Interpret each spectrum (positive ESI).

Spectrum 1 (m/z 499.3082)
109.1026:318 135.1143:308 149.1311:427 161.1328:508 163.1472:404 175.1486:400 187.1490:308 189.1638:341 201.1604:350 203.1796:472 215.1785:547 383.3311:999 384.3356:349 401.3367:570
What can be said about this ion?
The ion is C27H47O6S+. Class: Steroids and steroid derivatives. Eluted at 5.2 min.
Peak assignments: 383.3311 C24H47OS+; 215.1785 C16H23+; 203.1796 C15H23+; 189.1638 C14H21+; 187.1490 C14H19+; 175.1486 C13H19+; 163.1472 C12H19+; 161.1328 C12H17+; 149.1311 C11H17+; 109.1026 C8H13+

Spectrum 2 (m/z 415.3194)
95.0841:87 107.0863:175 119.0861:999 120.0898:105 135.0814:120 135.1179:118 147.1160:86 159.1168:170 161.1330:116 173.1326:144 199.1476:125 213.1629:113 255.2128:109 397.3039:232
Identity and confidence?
The ion is C27H43O3+. Class: Steroids and steroid derivatives. Eluted at 5.4 min.
Peak assignments: 255.2128 C19H27+; 213.1629 C16H21+; 199.1476 C15H19+; 173.1326 C13H17+; 161.1330 C12H17+; 159.1168 C12H15+; 147.1160 C11H15+; 135.1179 C10H15+; 135.0814 C9H11O+; 119.0861 C9H11+; 107.0863 C8H11+; 95.0841 C7H11+

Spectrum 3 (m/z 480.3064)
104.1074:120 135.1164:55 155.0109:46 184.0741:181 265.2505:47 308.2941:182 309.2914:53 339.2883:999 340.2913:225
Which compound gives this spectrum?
The ion is C23H47NO7P+. Class: Glycerophospholipids. Eluted at 6.0 min.
Peak assignments: 339.2883 C21H39O3+; 308.2941 C20H38NO+; 265.2505 C18H33O+; 155.0109 C3H8O5P+; 135.1164 C10H15+; 104.1074 C5H14NO+

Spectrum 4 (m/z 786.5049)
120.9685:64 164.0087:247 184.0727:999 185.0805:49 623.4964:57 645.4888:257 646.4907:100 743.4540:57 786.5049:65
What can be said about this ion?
The ion is C43H74NNaO8P+. Class: Glycerophospholipids. Eluted at 8.8 min.
Peak assignments: 786.5049 C43H74NNaO8P+ precursor; 185.0805 C9H13O4+; 164.0087 C2H8NNaO4P+; 120.9685 C2H2O4P+

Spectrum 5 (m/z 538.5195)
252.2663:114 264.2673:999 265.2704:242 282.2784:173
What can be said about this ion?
Head-group and chain ions give ceramide: Cer 18:1;O2/16:0, C34H67NO3, [M+H]+. Eluted at 9.4 min.
Peak assignments: 282.2784 C18H36NO+; 264.2673 C18H34N+; 252.2663 C17H34N+

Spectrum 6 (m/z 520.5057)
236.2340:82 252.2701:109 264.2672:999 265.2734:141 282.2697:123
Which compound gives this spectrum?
Fragments are those of a ceramide. Mass fits Cer 18:1;O2/16:0, C34H67NO3, as [M+H-H2O]+. Double-bond positions are not determined. Eluted at 9.4 min.
Peak assignments: 264.2672 C18H34N+; 252.2701 C17H34N+

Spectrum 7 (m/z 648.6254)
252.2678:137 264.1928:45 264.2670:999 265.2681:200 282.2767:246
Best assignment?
Lipid: Cer 18:1;O2/24:1 (C42H81NO3, [M+H]+). Double-bond positions are not determined. Eluted at 11.5 min.
Peak assignments: 282.2767 C18H36NO+; 264.2670 C18H34N+; 252.2678 C17H34N+

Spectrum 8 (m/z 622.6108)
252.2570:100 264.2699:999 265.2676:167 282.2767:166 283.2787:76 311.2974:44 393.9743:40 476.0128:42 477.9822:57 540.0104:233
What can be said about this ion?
Level 3: Cer 18:1;O2/22:0 | C40H79NO3 | [M+H]+. Eluted at 11.6 min.
Peak assignments: 282.2767 C18H36NO+; 264.2699 C18H34N+

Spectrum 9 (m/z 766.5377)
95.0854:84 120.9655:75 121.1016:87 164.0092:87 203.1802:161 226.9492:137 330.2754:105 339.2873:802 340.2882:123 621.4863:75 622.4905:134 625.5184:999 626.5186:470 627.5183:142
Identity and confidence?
phosphatidylethanolamine; PE 38:5; C43H76NO8P; [M+H]+. Eluted at 12.2 min.
Peak assignments: 625.5184 C41H69O4+; 622.4905 C37H69NO4P+; 339.2873 C21H39O3+; 203.1802 C15H23+; 164.0092 C4H7NO4P+; 121.1016 C9H13+; 95.0854 C7H11+

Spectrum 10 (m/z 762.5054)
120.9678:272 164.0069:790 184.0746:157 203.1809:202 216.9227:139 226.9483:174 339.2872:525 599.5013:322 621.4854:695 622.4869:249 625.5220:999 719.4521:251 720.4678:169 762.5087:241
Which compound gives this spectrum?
The ion is C41H74NNaO8P+. Class: Glycerophospholipids. Eluted at 12.2 min.
Peak assignments: 762.5087 C41H74NNaO8P+ precursor; 625.5220 C39H70NaO4+; 203.1809 C15H23+; 164.0069 C2H8NNaO4P+; 120.9678 C2H2O4P+

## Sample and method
Source given for the study: animalia
MS platform: maXis
Preparation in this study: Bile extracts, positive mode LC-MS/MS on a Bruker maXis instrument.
Method: positive mode LC-MS/MS, maXis
Material: bile
Dataset: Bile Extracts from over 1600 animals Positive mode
